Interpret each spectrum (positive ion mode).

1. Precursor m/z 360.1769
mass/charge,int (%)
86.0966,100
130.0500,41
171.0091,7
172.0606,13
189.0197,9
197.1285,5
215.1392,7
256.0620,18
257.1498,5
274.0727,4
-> Likely formula C15H25N3O7 ([M+H]+, ion C15H26N3O7+). (p = 0.98). Collision energy 30.
Peaks: m/z 86.0966 C5H12N+; m/z 130.0500 C5H8NO3+; m/z 172.0606 C7H10NO4+; m/z 197.1285 C10H17N2O2+; m/z 215.1392 C10H19N2O3+; m/z 257.1498 C12H21N2O4+

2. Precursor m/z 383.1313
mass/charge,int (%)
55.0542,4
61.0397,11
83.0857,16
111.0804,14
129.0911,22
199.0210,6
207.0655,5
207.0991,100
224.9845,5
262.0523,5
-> Likely formula C16H24O9 ([M+Na]+, ion C16H24NaO9+). (p = 0.90). Collision energy 40.
Peaks: m/z 83.0857 C6H11+; m/z 111.0804 C7H11O+; m/z 129.0911 C7H13O2+; m/z 199.0210 C6H8NaO6+; m/z 207.0655 C11H11O4+; m/z 207.0991 C10H16NaO3+
Chance of each structure for C16H24O9 [M+Na]+: 11% CC(=CC1C(C(=O)OC2OC(C(=O)O)C(O)C(O)C2O)C1(C)C)CO; 89% something else

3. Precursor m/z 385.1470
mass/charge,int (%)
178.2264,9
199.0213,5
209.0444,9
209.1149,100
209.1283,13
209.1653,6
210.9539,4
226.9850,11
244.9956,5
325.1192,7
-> Likely formula C16H26O9 ([M+Na]+, ion C16H26NaO9+). (p = 0.96). Collision energy 40.
Peaks: m/z 199.0213 C6H8NaO6+; m/z 209.0444 C10H9O5+; m/z 209.1149 C10H18NaO3+

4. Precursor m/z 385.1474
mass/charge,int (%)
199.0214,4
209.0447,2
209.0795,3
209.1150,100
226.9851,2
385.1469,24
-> Likely formula C16H26O9 ([M+Na]+, ion C16H26NaO9+). (p = 0.98). Collision energy 25.
Peaks: m/z 209.1150 C10H18NaO3+; m/z 385.1469 precursor

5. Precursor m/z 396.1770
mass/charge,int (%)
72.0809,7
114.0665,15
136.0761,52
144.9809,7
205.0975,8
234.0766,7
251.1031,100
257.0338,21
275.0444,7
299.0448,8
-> Likely formula C18H25N3O7 ([M+H]+, ion C18H26N3O7+). (p = 0.95). Collision energy 30.
Peaks: m/z 72.0809 C4H10N+; m/z 114.0665 C4H8N3O+; m/z 136.0761 C8H10NO+; m/z 205.0975 C11H13N2O2+; m/z 234.0766 C12H12NO4+; m/z 251.1031 C12H15N2O4+
Chance of each structure for C18H25N3O7 [M+H]+: 52% Asp-Tyr-Val, CC(C)C(NC(=O)C(Cc1ccc(O)cc1)NC(=O)C(N)CC(=O)O)C(=O)O; 48% something else

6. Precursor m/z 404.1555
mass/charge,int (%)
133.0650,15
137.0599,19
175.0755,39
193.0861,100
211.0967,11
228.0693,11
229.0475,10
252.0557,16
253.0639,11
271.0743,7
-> Likely formula C17H22O10 ([M+NH4]+, ion C17H26NO10+). (p = 0.99). Collision energy 25.
Peaks: m/z 133.0650 C9H9O+; m/z 137.0599 C8H9O2+; m/z 175.0755 C11H11O2+; m/z 193.0861 C11H13O3+; m/z 211.0967 C11H15O4+

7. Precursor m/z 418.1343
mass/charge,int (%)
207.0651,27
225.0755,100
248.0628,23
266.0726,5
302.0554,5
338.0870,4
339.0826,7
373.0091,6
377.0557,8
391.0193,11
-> Likely formula C17H20O11 ([M+NH4]+, ion C17H24NO11+). (p = 0.97). Collision energy 15.
Peaks: m/z 207.0651 C11H11O4+; m/z 225.0755 C11H13O5+; m/z 338.0870 C15H16NO8+

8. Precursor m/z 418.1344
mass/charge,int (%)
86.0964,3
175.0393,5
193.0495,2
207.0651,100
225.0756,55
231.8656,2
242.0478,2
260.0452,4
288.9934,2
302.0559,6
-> Likely formula C17H20O11 ([M+NH4]+, ion C17H24NO11+). (p = 0.95). Collision energy 25.
Peaks: m/z 175.0393 C10H7O3+; m/z 207.0651 C11H11O4+; m/z 225.0756 C11H13O5+

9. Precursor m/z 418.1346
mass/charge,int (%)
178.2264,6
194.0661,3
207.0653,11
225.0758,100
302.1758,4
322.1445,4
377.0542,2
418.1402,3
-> Likely formula C17H20O11 ([M+NH4]+, ion C17H24NO11+). (p = 0.96). Collision energy 10.
Peaks: m/z 207.0653 C11H11O4+; m/z 225.0758 C11H13O5+

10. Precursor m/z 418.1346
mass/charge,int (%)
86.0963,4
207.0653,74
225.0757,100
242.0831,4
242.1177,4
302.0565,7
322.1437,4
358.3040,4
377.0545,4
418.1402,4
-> Likely formula C17H20O11 ([M+NH4]+, ion C17H24NO11+). (p = 0.97). Collision energy 20.
Peaks: m/z 207.0653 C11H11O4+; m/z 225.0757 C11H13O5+

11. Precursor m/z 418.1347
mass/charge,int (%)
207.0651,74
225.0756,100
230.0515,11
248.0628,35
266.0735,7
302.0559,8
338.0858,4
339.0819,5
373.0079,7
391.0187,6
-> Likely formula C17H20O11 ([M+NH4]+, ion C17H24NO11+). (p = 0.98). Collision energy 20.
Peaks: m/z 207.0651 C11H11O4+; m/z 225.0756 C11H13O5+; m/z 230.0515 C5H12NO9+

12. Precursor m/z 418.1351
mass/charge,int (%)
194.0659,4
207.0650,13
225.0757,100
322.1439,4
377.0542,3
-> Likely formula C17H20O11 ([M+NH4]+, ion C17H24NO11+). (p = 0.96). Collision energy 10.
Peaks: m/z 194.0659 C6H12NO6+; m/z 207.0650 C11H11O4+; m/z 225.0757 C11H13O5+

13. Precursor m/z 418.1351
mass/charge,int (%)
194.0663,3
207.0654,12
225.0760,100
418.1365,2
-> Likely formula C17H20O11 ([M+NH4]+, ion C17H24NO11+). (p = 0.98). Collision energy 10.
Peaks: m/z 207.0654 C11H11O4+; m/z 225.0760 C11H13O5+; m/z 418.1365 precursor

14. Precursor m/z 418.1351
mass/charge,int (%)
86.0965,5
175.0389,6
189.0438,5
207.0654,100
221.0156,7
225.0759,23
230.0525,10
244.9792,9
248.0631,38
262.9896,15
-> Likely formula C17H20O11 ([M+NH4]+, ion C17H24NO11+). (p = 0.95). Collision energy 30.
Peaks: m/z 175.0389 C10H7O3+; m/z 207.0654 C11H11O4+; m/z 225.0759 C11H13O5+

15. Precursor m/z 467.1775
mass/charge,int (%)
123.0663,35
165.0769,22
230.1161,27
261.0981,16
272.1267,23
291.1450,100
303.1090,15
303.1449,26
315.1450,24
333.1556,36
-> Likely formula C20H26N4O9 ([M+H]+, ion C20H27N4O9+). (p = 0.98). Collision energy 50.
Peaks: m/z 291.1450 C14H19N4O3+; m/z 303.1090 C14H15N4O4+

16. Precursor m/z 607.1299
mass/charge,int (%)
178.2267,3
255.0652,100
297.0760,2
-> Formula only (level 4): C27H26O16, [M+H]+. Collision energy 50.
Peaks: m/z 255.0652 C15H11O4+

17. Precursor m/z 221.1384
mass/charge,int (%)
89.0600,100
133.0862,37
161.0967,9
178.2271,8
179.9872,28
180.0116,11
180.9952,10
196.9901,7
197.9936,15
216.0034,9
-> Ion formula C10H21O5+; adduct and structure open. This ion alone may not settle the call. (p = 0.96). Collision energy 20.
Peaks: m/z 89.0600 C4H9O2+; m/z 133.0862 C6H13O3+

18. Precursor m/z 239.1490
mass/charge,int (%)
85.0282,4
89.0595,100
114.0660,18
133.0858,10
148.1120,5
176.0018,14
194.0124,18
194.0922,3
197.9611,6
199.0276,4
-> Likely formula C10H22O6 ([M+H]+, ion C10H23O6+). (p = 0.97). Collision energy 30.
Peaks: m/z 85.0282 C4H5O2+; m/z 89.0595 C4H9O2+; m/z 133.0858 C6H13O3+
Chance of each structure for C10H22O6 [M+H]+: 43% pentaethylene glycol, OCCOCCOCCOCCOCCO; 57% something else

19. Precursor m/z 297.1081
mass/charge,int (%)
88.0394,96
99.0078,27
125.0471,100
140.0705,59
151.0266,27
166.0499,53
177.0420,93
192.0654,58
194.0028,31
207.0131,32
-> Likely formula C13H16N2O6 ([M+H]+, ion C13H17N2O6+). Likely class: Carboxylic acids and derivatives. (p = 0.90). Collision energy 50.
Peaks: m/z 88.0394 C3H6NO2+; m/z 99.0078 C4H3O3+; m/z 125.0471 C6H7NO2+•; m/z 140.0705 C7H10NO2+; m/z 151.0266 C7H5NO3+•; m/z 166.0499 C8H8NO3+; m/z 177.0420 C9H7NO3+•; m/z 192.0654 C10H10NO3+

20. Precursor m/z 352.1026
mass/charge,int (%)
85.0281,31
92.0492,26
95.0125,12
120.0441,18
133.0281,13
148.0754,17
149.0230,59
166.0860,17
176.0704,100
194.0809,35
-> Ion formula C16H18NO8+; adduct and structure open. Likely class: Organooxygen compounds. (p = 0.96). Collision energy 50.
Peaks: m/z 85.0281 C4H5O2+; m/z 92.0492 C6H6N+; m/z 95.0125 C5H3O2+; m/z 120.0441 C7H6NO+; m/z 133.0281 C8H5O2+; m/z 148.0754 C9H10NO+; m/z 149.0230 C8H5O3+; m/z 166.0860 C9H12NO2+; m/z 176.0704 C10H10NO2+; m/z 194.0809 C10H12NO3+

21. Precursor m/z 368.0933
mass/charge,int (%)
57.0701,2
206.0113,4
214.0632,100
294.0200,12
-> Level 4: C17H19Cl2N3O2 | [M+H]+. Collision energy 30.
Peaks: m/z 214.0632 C10H13ClNO2+; m/z 294.0200 C13H10Cl2N3O+

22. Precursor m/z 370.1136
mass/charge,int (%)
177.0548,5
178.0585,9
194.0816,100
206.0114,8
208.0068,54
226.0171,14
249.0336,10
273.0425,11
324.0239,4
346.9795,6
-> Ion formula C16H20NO9+; adduct and structure open. This ion alone may not settle the call. (p = 0.94). Collision energy 20.
Peaks: m/z 177.0548 C10H9O3+; m/z 194.0816 C10H12NO3+

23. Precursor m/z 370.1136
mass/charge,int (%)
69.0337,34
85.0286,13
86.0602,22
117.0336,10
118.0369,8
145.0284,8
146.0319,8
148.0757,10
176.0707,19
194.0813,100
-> Ion formula C16H20NO9+; adduct and structure open. Likely class: Organooxygen compounds. (p = 0.99). Collision energy 60.
Peaks: m/z 69.0337 C4H5O+; m/z 85.0286 C4H5O2+; m/z 86.0602 C4H8NO+; m/z 117.0336 C8H5O+; m/z 145.0284 C9H5O2+; m/z 148.0757 C9H10NO+; m/z 176.0707 C10H10NO2+; m/z 194.0813 C10H12NO3+

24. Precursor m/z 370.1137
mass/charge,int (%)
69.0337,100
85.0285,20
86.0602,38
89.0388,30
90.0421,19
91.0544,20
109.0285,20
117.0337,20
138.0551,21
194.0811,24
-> Ion formula C16H20NO9+; adduct and structure open. Likely class: Organooxygen compounds. (p = 0.99). Collision energy 80.
Peaks: m/z 69.0337 C4H5O+; m/z 85.0285 C4H5O2+; m/z 86.0602 C4H8NO+; m/z 89.0388 C7H5+; m/z 91.0544 C7H7+; m/z 109.0285 C6H5O2+; m/z 117.0337 C8H5O+; m/z 138.0551 C7H8NO2+; m/z 194.0811 C10H12NO3+

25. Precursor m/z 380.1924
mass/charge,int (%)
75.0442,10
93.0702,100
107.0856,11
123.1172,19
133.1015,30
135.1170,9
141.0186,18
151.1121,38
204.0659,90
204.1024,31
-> Ion formula C16H30NO9+; adduct and structure open. (p = 0.98). Collision energy 25.
Peaks: m/z 75.0442 C3H7O2+; m/z 93.0702 C7H9+; m/z 107.0856 C8H11+; m/z 123.1172 C9H15+; m/z 133.1015 C10H13+; m/z 135.1170 C10H15+; m/z 141.0186 C6H5O4+; m/z 151.1121 C10H15O+; m/z 204.0659 C11H10NO3+; m/z 204.1024 C12H14NO2+

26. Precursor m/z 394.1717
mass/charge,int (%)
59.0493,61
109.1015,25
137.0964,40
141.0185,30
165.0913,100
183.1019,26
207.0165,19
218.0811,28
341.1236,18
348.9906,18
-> Likely formula C16H24O10 ([M+NH4]+, ion C16H28NO10+). (p = 0.94). Collision energy 20.
Peaks: m/z 59.0493 C3H7O+; m/z 109.1015 C8H13+; m/z 137.0964 C9H13O+; m/z 141.0185 C6H5O4+; m/z 165.0913 C10H13O2+; m/z 183.1019 C10H15O3+; m/z 207.0165 C9H5NO5+•; m/z 341.1236 C16H21O8+

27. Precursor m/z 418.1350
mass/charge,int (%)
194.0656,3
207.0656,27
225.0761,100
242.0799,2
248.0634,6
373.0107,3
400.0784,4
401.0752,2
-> Likely formula C17H20O11 ([M+NH4]+, ion C17H24NO11+). (p = 0.95). Collision energy 15.
Peaks: m/z 207.0656 C11H11O4+; m/z 225.0761 C11H13O5+

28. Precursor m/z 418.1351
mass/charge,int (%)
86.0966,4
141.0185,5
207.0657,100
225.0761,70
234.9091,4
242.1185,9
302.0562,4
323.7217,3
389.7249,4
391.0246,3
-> Likely formula C17H20O11 ([M+NH4]+, ion C17H24NO11+). (p = 0.96). Collision energy 25.
Peaks: m/z 141.0185 C6H5O4+; m/z 207.0657 C11H11O4+; m/z 225.0761 C11H13O5+; m/z 242.1185 C15H16NO2+

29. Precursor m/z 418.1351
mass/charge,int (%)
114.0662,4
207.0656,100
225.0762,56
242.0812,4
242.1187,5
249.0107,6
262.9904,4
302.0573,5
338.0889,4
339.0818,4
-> Likely formula C17H20O11 ([M+NH4]+, ion C17H24NO11+). (p = 0.95). Collision energy 25.
Peaks: m/z 207.0656 C11H11O4+; m/z 225.0762 C11H13O5+; m/z 242.1187 C15H16NO2+

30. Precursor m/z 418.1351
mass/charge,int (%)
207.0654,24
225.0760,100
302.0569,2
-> Likely formula C17H20O11 ([M+NH4]+, ion C17H24NO11+). (p = 0.99). Collision energy 15.
Peaks: m/z 207.0654 C11H11O4+; m/z 225.0760 C11H13O5+

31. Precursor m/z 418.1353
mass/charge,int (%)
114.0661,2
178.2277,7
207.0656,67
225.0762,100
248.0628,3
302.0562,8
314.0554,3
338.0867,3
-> Likely formula C17H20O11 ([M+NH4]+, ion C17H24NO11+). (p = 0.98). Collision energy 20.
Peaks: m/z 207.0656 C11H11O4+; m/z 225.0762 C11H13O5+

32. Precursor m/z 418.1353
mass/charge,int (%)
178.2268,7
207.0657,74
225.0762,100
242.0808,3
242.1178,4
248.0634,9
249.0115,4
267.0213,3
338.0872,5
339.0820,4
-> Likely formula C17H20O11 ([M+NH4]+, ion C17H24NO11+). (p = 0.95). Collision energy 20.
Peaks: m/z 207.0657 C11H11O4+; m/z 225.0762 C11H13O5+; m/z 338.0872 C15H16NO8+

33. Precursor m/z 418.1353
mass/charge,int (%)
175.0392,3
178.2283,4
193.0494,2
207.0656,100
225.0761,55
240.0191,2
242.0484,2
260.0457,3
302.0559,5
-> Likely formula C17H20O11 ([M+NH4]+, ion C17H24NO11+). (p = 0.96). Collision energy 25.
Peaks: m/z 207.0656 C11H11O4+; m/z 225.0761 C11H13O5+

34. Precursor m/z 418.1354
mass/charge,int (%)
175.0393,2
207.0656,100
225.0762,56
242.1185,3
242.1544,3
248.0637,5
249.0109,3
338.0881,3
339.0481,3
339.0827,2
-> Likely formula C17H20O11 ([M+NH4]+, ion C17H24NO11+). (p = 0.97). Collision energy 25.
Peaks: m/z 207.0656 C11H11O4+; m/z 225.0762 C11H13O5+

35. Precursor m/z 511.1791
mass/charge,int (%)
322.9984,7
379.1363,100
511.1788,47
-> Ion formula C22H32NaO12+; adduct and structure open. (p = 0.95). Collision energy 10.
Peaks: m/z 379.1363 C17H24NaO8+; m/z 511.1788 precursor

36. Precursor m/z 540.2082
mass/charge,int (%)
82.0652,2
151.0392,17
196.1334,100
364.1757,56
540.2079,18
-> Ion formula C25H34NO12+; adduct and structure open. Likely class: Tannins. (p = 0.96). Collision energy 30.
Peaks: m/z 151.0392 C8H7O3+; m/z 196.1334 C11H18NO2+; m/z 364.1757 C19H26NO6+; m/z 540.2079 precursor

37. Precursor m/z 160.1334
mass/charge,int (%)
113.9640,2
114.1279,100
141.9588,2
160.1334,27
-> Ion formula C8H18NO2+; adduct and structure open. Likely class: Carboxylic acids and derivatives. (p = 1.00). Collision energy 10.
Peaks: m/z 114.1279 C7H16N+; m/z 160.1334 precursor

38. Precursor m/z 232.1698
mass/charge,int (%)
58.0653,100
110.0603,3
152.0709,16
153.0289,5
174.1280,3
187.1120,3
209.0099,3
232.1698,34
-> Ion formula C15H22NO+; adduct and structure open. (p = 0.99). Collision energy 20.
Peaks: m/z 58.0653 C3H8N+; m/z 232.1698 precursor
Chance of each structure for C15H23NO2 [M+H-H2O]+: 30% N,O-Desmethyltramadol, CN(C)CC1CCCCC1(O)c1cccc(O)c1; 70% something else

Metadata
Source given for the study: Homo sapiens
Data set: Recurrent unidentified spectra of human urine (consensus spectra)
